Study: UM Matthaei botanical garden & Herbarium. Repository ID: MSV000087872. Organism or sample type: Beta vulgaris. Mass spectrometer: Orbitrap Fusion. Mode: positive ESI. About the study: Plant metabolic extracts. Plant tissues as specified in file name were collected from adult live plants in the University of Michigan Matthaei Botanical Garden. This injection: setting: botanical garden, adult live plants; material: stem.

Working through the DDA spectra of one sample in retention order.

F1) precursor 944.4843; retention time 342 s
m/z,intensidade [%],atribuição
85.0289,53,C4H5O2+
97.0287,61,C5H5O2+
115.0391,49,C5H7O3+
127.0390,36,C6H7O3+
141.0181,75,C6H5O4+
145.0494,82,C6H9O4+
149.1324,21,C11H17+
159.0287,31,C6H7O5+
163.0599,41,C6H11O5+
191.1793,65,C14H23+
203.1795,22,C15H23+
321.0809,24,C12H17O10+
421.3097,99,C29H41O2+
439.3206,100,C29H43O3+
Ion C46H74NO19+, likely [M+NH4]+ of C46H70O19; structure open. Estimated probability 0.99.

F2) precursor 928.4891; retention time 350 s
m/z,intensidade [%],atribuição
95.0858,7,C7H11+
105.0701,6,C8H9+
149.1323,9,C11H17+
175.1479,10,C13H19+
187.1479,9,C14H19+
191.1792,30,C14H23+
203.1794,10,C15H23+
205.1949,18,C15H25+
219.1377,32,C14H19O2+
231.1376,15,C15H19O2+
233.1533,9,C15H21O2+
245.1534,8,C16H21O2+
377.3195,15,C28H41+
423.3251,100,C29H43O2+
Ion C46H74NO18+, likely [M+NH4]+ of C46H70O18; structure open. Estimated probability 0.99.

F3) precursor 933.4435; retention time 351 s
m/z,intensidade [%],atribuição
142.1678,6,
159.9685,6,
160.0102,5,
173.0419,59,C5H10NaO5+
185.0424,8,C6H10NaO5+
199.0201,8,
271.7927,6,
299.1996,7,
331.0627,86,C11H16NaO10+
424.3934,8,
625.3708,100,C35H54NaO8+
628.8721,7,
746.3745,8,
933.4429,92,C46H70NaO18+ (precursor)
Ion C46H70NaO18+, likely [M+Na]+ of C46H70O18; structure open. Estimated probability 0.96.

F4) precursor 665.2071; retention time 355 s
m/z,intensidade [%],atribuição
115.0390,14,C5H7O3+
283.0589,10,C16H11O5+
295.0600,27,C17H11O5+
313.0702,100,C17H13O6+
337.0704,20,C19H13O6+
379.0795,9,
397.0925,11,C21H17O8+
415.0999,11,
433.1114,29,C21H21O10+
445.1132,9,C22H21O10+
497.1440,10,C26H25O10+ (C5H12O6 lost)
515.1549,20,C26H27O11+ (C5H10O5 lost)
533.1650,39,C26H29O12+ (C5H8O4 lost)
665.2083,19,C31H37O16+ (precursor)
Ion C31H37O16+, likely [M+H]+ of C31H36O16; structure open. Likely class: Flavonoids. Estimated probability 1.00.

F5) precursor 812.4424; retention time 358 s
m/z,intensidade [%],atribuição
95.0859,9,C7H11+
97.0288,9,C5H5O2+
115.0391,10,C5H7O3+
141.0182,9,C6H5O4+
149.1324,9,C11H17+
191.1793,40,C14H23+
203.1793,39,C15H23+
205.1949,26,C15H25+
217.1947,19,C16H25+
231.1381,9,C15H19O2+
277.1431,9,C16H21O4+
279.1589,8,C16H23O4+
291.1580,10,C17H23O4+
469.3309,100,C30H45O4+
Ion C41H66NO15+, likely [M+NH4]+ of C41H62O15; structure open. Estimated probability 0.99.

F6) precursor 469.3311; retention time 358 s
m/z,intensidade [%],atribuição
95.0859,18,C7H11+
109.1014,17,C8H13+
135.1168,14,C10H15+
149.1323,18,C11H17+
173.1324,13,C13H17+
187.1480,42,C14H19+
191.1793,100,C14H23+
203.1792,51,C15H23+
205.1946,17,C15H25+
217.1945,24,C16H25+
219.1377,19,C14H19O2+
233.1534,61,C15H21O2+
279.1587,25,
469.3310,57,C30H45O4+ (precursor)
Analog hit: 3-O-acetyl-11-hydroxy-beta-boswellic acid | CC(=O)OC1CCC2(C)C(CCC3(C)C2C(O)C=C2C4C(C)C(C)CCC4(C)CCC23C)C1(C)C(=O)O | [M+H-H2O]+ | delta -28.0313 | -C2H4. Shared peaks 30, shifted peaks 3. That gives C30H45O4+. The link is tentative. May be an in-source fragment of F5.

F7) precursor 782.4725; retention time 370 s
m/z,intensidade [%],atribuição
109.1016,10,C8H13+
149.1318,12,C11H17+
184.0729,55,C5H15NO4P+
189.1643,17,C14H21+
191.1795,57,C14H23+
201.1639,16,C15H21+
203.1802,34,C15H23+
205.1951,42,C15H25+
247.1684,30,C16H23O2+
261.1853,11,C17H25O2+
393.3509,12,
421.3060,11,C22H46O5P+
439.3569,100,
746.3960,13,
The ion is best explained as C45H69NO8P+.

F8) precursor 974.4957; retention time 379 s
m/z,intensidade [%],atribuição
95.0859,9,C7H11+
141.0181,16,C6H5O4+
149.1324,10,C11H17+
189.1636,11,C14H21+
191.1794,52,C14H23+
201.1638,15,C15H21+
203.1791,29,C15H23+
205.1950,39,C15H25+
217.1950,9,C16H25+
235.1690,9,C15H23O2+
247.1688,27,C16H23O2+
261.1852,11,C17H25O2+
393.3501,20,C29H45+
439.3568,100,C30H47O2+
Betavulgaroside III, CC1(C)CCC2(C(=O)OC3OC(CO)C(O)C(O)C3O)CCC3(C)C(=CCC4C5(C)CCC(OC6OC(C(=O)O)C(O)C(OC(OCC(=O)O)C(O)C(=O)O)C6O)C(C)(C)C5CCC43C)C2C1 or a close isomer (C47H72O20, [M+NH4]+). Likely class: Prenol lipids. Estimated probability 0.91.
Chance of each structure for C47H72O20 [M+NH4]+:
Betavulgaroside III, CC1(C)CCC2(C(=O)OC3OC(CO)C(O)C(O)C3O)CCC3(C)C(=CCC4C5(C)CCC(OC6OC(C(=O)O)C(O)C(OC(OCC(=O)O)C(O)C(=O)O)C6O)C(C)(C)C5CCC43C)C2C1, p=12%
not listed, p=88%

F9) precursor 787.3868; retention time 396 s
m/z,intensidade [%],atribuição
173.0420,34,C5H10NaO5+
184.0738,3,
331.0633,100,C11H16NaO10+
479.3136,4,
787.3870,24,C40H60NaO14+ (precursor)
Ion C40H60NaO14+, likely [M+Na]+ of C40H60O14; structure open. Estimated probability 1.00.

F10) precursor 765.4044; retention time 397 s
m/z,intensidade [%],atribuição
141.0182,45,C6H5O4+
147.1168,18,C11H15+
149.1325,26,C11H17+
173.1321,17,C13H17+
175.1482,26,C13H19+
187.1480,29,C14H19+
189.1635,30,C14H21+
205.1585,32,C14H21O+
219.1378,39,C14H19O2+
375.3026,22,
381.2792,19,C26H37O2+
393.3150,36,C28H41O+
421.3097,100,C29H41O2+
439.3201,47,C29H43O3+
Ion C40H61O14+, likely [M+H]+ of C40H60O14; structure open. Estimated probability 0.95.

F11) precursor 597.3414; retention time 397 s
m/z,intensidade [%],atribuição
105.0702,56,C8H9+
109.1015,42,C8H13+
149.1325,46,C11H17+
159.1166,42,C12H15+
173.1324,96,C13H17+
175.1481,67,C13H19+
187.1480,65,C14H19+
189.1636,85,C14H21+
201.1634,52,C15H21+
203.1790,43,C15H23+
219.1378,83,C14H19O2+
375.3047,42,C28H39+
421.3097,98,C29H41O2+ (C6H8O6 lost)
551.3364,100,C34H47O6+ (CH2O2 lost)
The ion is C35H49O8+. Estimated probability 0.93.

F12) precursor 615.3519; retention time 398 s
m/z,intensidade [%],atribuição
95.0859,31,C7H11+
105.0702,34,C8H9+
109.1014,38,C8H13+
159.1167,37,C12H15+
161.1323,34,C12H17+
173.1324,56,C13H17+
175.1479,57,C13H19+
185.1325,31,C14H17+
187.1480,48,C14H19+
189.1637,57,C14H21+
201.1637,52,C15H21+
203.1793,34,C15H23+
219.1378,60,C14H19O2+
421.3095,100,C29H41O2+ (C6H10O7 lost)
The ion is C35H51O9+. Estimated probability 0.99.

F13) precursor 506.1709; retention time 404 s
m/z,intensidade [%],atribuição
73.0290,35,C3H5O2+
85.0289,63,C4H5O2+
97.0287,60,C5H5O2+
115.0392,67,C5H7O3+
127.0389,30,C6H7O3+
133.0495,26,C5H9O4+
141.0182,100,C6H5O4+
145.0495,93,C6H9O4+
159.0287,49,C6H7O5+
163.0598,49,C6H11O5+
177.0395,12,C6H9O6+
195.0032,31,
312.2621,9,
321.0815,19,
Ion C17H32NO16+, likely [M+NH4]+ of C17H28O16; structure open. Likely class: Organooxygen compounds. Estimated probability 0.99.

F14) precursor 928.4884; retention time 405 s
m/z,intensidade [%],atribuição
85.0289,30,C4H5O2+
97.0287,21,C5H5O2+
115.0392,26,C5H7O3+
127.0391,16,C6H7O3+
141.0181,46,C6H5O4+
145.0495,52,C6H9O4+
159.0287,23,C6H7O5+
163.0603,27,C6H11O5+
191.1794,36,C14H23+
205.1949,21,C15H25+
219.1377,33,C14H19O2+
231.1385,15,C15H19O2+
321.0804,16,C12H17O10+
423.3250,100,C29H43O2+
Ion C46H74NO18+, likely [M+NH4]+ of C46H70O18; structure open. Estimated probability 0.99.

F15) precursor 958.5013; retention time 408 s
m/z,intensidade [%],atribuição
85.0289,12,C4H5O2+
97.0287,17,C5H5O2+
115.0390,12,C5H7O3+
141.0179,22,C6H5O4+
145.0493,27,C6H9O4+
163.0598,10,C6H11O5+
187.1478,9,C14H19+
203.1789,14,C15H23+
205.1591,9,C14H21O+
335.4177,9,
407.3304,47,C29H43O+
425.3411,24,C29H45O2+
435.3231,23,
453.3359,100,C30H45O3+
Ion C47H76NO19+, likely [M+NH4]+ of C47H72O19; structure open. Estimated probability 0.96.

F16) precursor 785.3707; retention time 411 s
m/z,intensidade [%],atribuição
173.0418,30,C5H10NaO5+
184.0732,17,C9H12O4+•
331.0631,100,C11H16NaO10+
477.2949,4,
785.3693,18,C40H58NaO14+ (precursor)
Ion C40H58NaO14+, likely [M+Na]+ of C40H58O14; structure open. This ion alone may not settle the call. Estimated probability 0.93.

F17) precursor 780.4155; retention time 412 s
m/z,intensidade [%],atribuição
73.0290,9,C3H5O2+
97.0288,11,C5H5O2+
115.0391,12,C5H7O3+
133.0495,5,C5H9O4+
141.0182,14,C6H5O4+
173.1325,8,C13H17+
175.1482,7,C13H19+
187.1479,6,C14H19+
219.1378,10,C14H19O2+
391.2992,36,C28H39O+
393.3154,7,C28H41O+
409.3094,9,C28H41O2+
419.2940,16,C29H39O2+
437.3047,100,C29H41O3+
Ion C40H62NO14+, likely [M+NH4]+ of C40H58O14; structure open. Estimated probability 0.99.

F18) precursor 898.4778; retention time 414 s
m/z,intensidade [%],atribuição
73.0290,17,C3H5O2+
97.0288,43,C5H5O2+
115.0391,40,C5H7O3+
133.0495,13,C5H9O4+
141.0183,25,C6H5O4+
187.1478,15,C14H19+
191.1791,35,C14H23+
205.1950,24,C15H25+
211.0602,13,C10H11O5+
219.1375,33,C14H19O2+
231.1372,15,C15H19O2+
233.1528,12,C15H21O2+
377.3210,15,C28H41+
423.3253,100,C29H43O2+
Ion C45H72NO17+, likely [M+NH4]+ of C45H68O17; structure open. Estimated probability 0.99.

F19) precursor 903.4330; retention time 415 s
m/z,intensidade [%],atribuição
82.9251,7,
173.0423,37,C5H10NaO5+
313.0528,18,C11H14NaO9+
335.3779,9,
335.4129,13,
348.3468,6,
463.1054,100,C16H24NaO14+
491.1609,7,
560.3955,7,
611.2119,7,C30H36NaO12+
670.5356,8,
746.3560,11,
761.4044,7,
903.4393,33,C45H68NaO17+ (precursor)
Ion C45H68NaO17+, likely [M+Na]+ of C45H68O17; structure open. This ion alone may not settle the call. Estimated probability 0.92.

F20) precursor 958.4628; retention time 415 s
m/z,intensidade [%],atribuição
85.0289,15,C4H5O2+
141.0182,81,C6H5O4+
159.0288,50,C6H7O5+
177.0394,14,C6H9O6+
187.1481,12,C14H19+
191.1793,33,C14H23+
205.1950,21,C15H25+
219.1379,33,C14H19O2+
231.1377,16,C15H19O2+
233.1534,12,C15H21O2+
245.0290,21,C9H9O8+
263.0397,28,C9H11O9+
377.3202,18,C28H41+
423.3253,100,C29H43O2+
Ion C46H72NO20+, likely [M+NH4]+ of C46H68O20; structure open. Estimated probability 0.99.
Chance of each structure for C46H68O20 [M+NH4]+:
Betavulgaroside VIII, C=C1CCC2(C(=O)OC3OC(CO)C(O)C(O)C3O)CCC3(C)C(=CCC4C5(C)CCC(OC6OC(C(=O)O)C(O)C(OC(OCC(=O)O)C(O)C(=O)O)C6O)C(C)(C)C5CCC43C)C2C1, p=29%
not listed, p=71%

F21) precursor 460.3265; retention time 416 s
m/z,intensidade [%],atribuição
144.0657,3,
162.0761,7,C6H12NO4+
226.1072,3,
262.2520,5,C18H32N+ (C6H14O7 lost)
274.2522,5,
280.2629,10,C18H34NO+ (C6H12O6 lost)
292.2633,4,
304.2628,6,
388.2849,4,
394.2951,32,C23H40NO4+ (CH6O3 lost)
406.2945,22,C24H40NO4+ (3 H2O lost)
424.3052,100,C24H42NO5+ (2 H2O lost)
442.3159,49,C24H44NO6+ (H2O lost)
460.3264,18,C24H46NO7+ (precursor)
The ion is C24H46NO7+. Estimated probability 0.96.

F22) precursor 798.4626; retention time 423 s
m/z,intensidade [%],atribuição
141.0180,30,C6H5O4+
149.1326,19,C11H17+
184.0734,16,C9H12O4+•
189.1642,18,C14H21+
201.1639,15,C15H21+
203.1793,30,C15H23+
215.1797,11,C16H23+
247.1694,11,C16H23O2+
391.3358,18,C29H43+
397.3102,11,C27H41O2+
409.3460,62,C29H45O+
437.3413,100,C30H45O2+
455.3519,55,C30H47O3+
567.3685,11,
Ion C41H68NO14+, likely [M+NH4]+ of C41H64O14; structure open. Likely class: Prenol lipids. Estimated probability 0.99.

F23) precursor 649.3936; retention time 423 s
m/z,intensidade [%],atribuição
109.1014,26,C8H13+
141.0182,80,C6H5O4+
149.1325,39,C11H17+
163.1480,22,C12H19+
175.1481,22,C13H19+
177.1637,31,C13H21+
189.1636,50,C14H21+
201.1636,52,C15H21+
203.1793,79,C15H23+
215.1791,26,C16H23+
391.3354,30,C29H43+
409.3461,63,C29H45O+
437.3411,100,C30H45O2+
455.3517,27,C30H47O3+ (C6H10O7 lost)
CC1(C)CCC2(C(=O)O)CCC3(C)C(=CCC4C5(C)CCC(OC6OC(C(=O)O)C(O)C(O)C6O)C(C)(CO)C5CCC43C)C2C1 or a close isomer (C36H56O10, [M+H]+). Likely class: Prenol lipids. Estimated probability 0.92.
Chance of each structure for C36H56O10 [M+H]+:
CC1(C)CCC2(C(=O)O)CCC3(C)C(=CCC4C5(C)CCC(OC6OC(C(=O)O)C(O)C(O)C6O)C(C)(CO)C5CCC43C)C2C1, p=48%
not listed, p=52%

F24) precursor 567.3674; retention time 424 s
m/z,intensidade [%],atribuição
95.0859,18,C7H11+
109.1013,14,C8H13+
149.1326,30,C11H17+
163.1480,38,C12H19+
175.1483,30,C13H19+
177.1636,34,C13H21+
187.1482,33,C14H19+
189.1639,39,C14H21+
201.1633,28,C15H21+
203.1795,41,C15H23+
213.1629,15,C16H21+
215.1788,14,C16H23+
391.3349,22,C29H43+ (C6H8O6 lost)
567.3676,100,C35H51O6+ (precursor)
The ion is C35H51O6+. Estimated probability 0.97.

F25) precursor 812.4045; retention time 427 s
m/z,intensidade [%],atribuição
141.0180,77,C6H5O4+
149.1324,33,C11H17+
159.0287,45,C6H7O5+
173.1322,31,C13H17+
175.1479,43,C13H19+
187.1479,36,C14H19+
189.1635,53,C14H21+
205.1586,57,C14H21O+
219.1381,41,C14H19O2+
233.1533,25,C15H21O2+
245.0286,26,C9H9O8+
393.3136,47,C28H41O+
421.3095,100,C29H41O2+
439.3188,70,C29H43O3+
Ion C40H62NO16+, likely [M+NH4]+ of C40H58O16; structure open. Likely class: Steroids and steroid derivatives. Estimated probability 0.94.

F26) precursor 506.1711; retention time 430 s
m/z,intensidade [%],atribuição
73.0291,36,C3H5O2+
85.0290,58,C4H5O2+
97.0287,57,C5H5O2+
115.0392,59,C5H7O3+
127.0390,32,C6H7O3+
133.0497,19,C5H9O4+
141.0181,100,C6H5O4+
145.0495,100,C6H9O4+
159.0291,42,C6H7O5+
163.0600,45,C6H11O5+
195.0029,40,
196.0067,10,
312.2621,10,
321.0813,19,
Ion C17H32NO16+, likely [M+NH4]+ of C17H28O16; structure open. Likely class: Organooxygen compounds. Estimated probability 0.99.

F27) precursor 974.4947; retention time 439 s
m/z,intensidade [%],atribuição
95.0861,11,C7H11+
141.0182,53,C6H5O4+
149.1322,13,C11H17+
159.0287,37,C6H7O5+
191.1793,44,C14H23+
201.1634,17,C15H21+
203.1794,33,C15H23+
205.1951,37,C15H25+
245.0289,10,C9H9O8+
247.1690,27,C16H23O2+
261.1852,14,C17H25O2+
263.0401,16,C9H11O9+
393.3512,23,C29H45+
439.3571,100,C30H47O2+
Betavulgaroside III, CC1(C)CCC2(C(=O)OC3OC(CO)C(O)C(O)C3O)CCC3(C)C(=CCC4C5(C)CCC(OC6OC(C(=O)O)C(O)C(OC(OCC(=O)O)C(O)C(=O)O)C6O)C(C)(C)C5CCC43C)C2C1 or a close isomer (C47H72O20, [M+NH4]+). Likely class: Prenol lipids. Estimated probability 0.90.
Chance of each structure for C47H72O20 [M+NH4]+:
Betavulgaroside III, CC1(C)CCC2(C(=O)OC3OC(CO)C(O)C(O)C3O)CCC3(C)C(=CCC4C5(C)CCC(OC6OC(C(=O)O)C(O)C(OC(OCC(=O)O)C(O)C(=O)O)C6O)C(C)(C)C5CCC43C)C2C1, p=10%
not listed, p=90%

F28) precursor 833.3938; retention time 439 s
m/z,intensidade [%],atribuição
99.0058,5,C2H4NaO3+
126.9997,2,
199.0213,2,
203.0161,23,C5H8NaO7+
241.0324,4,
313.2742,3,
361.0373,100,C11H14NaO12+
573.4891,10,
671.3753,3,
746.3322,2,
833.3933,23,C41H62NaO16+ (precursor)
Ion C41H62NaO16+, likely [M+Na]+ of C41H62O16; structure open. Likely class: Prenol lipids. Estimated probability 0.94.
Chance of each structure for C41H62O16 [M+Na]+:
Betavulgaroside VII, CC1(C)CCC2(C(=O)O)CCC3(C)C(=CCC4C5(C)CCC(OC6OC(C(=O)O)C(O)C(OC(OCC(=O)O)C(O)C(=O)O)C6O)C(C)(CO)C5CCC43C)C2C1, p=45%
not listed, p=55%

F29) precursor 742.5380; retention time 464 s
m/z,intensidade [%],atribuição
86.0969,3,
95.0859,2,
121.1014,3,
135.1168,3,
184.0732,100,C5H15NO4P+
215.1792,5,C16H23+
233.1899,5,C16H25O+
262.2528,4,C18H32N+
307.2265,12,C19H31O3+
313.2734,17,C19H37O3+
545.4557,4,C35H61O4+ (C6H16NO4P lost)
601.5147,3,
742.5363,3,C41H77NO8P+ (precursor)
The ion is C41H77NO8P+. Likely class: Glycerophospholipids. Estimated probability 0.99.

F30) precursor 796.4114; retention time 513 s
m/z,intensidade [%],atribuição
105.0697,12,C8H9+
123.1169,12,C9H15+
141.0180,23,C6H5O4+
149.1323,12,C11H17+
159.0286,12,C6H7O5+
175.1479,19,C13H19+
184.0736,15,C9H12O4+•
191.1792,27,C14H23+
203.1794,15,C15H23+
205.1948,15,C15H25+
219.1380,42,C14H19O2+
231.1373,15,C15H19O2+
377.3203,18,C28H41+
423.3251,100,C29H43O2+
Ion C40H62NO15+, likely [M+NH4]+ of C40H58O15; structure open. Estimated probability 0.91.
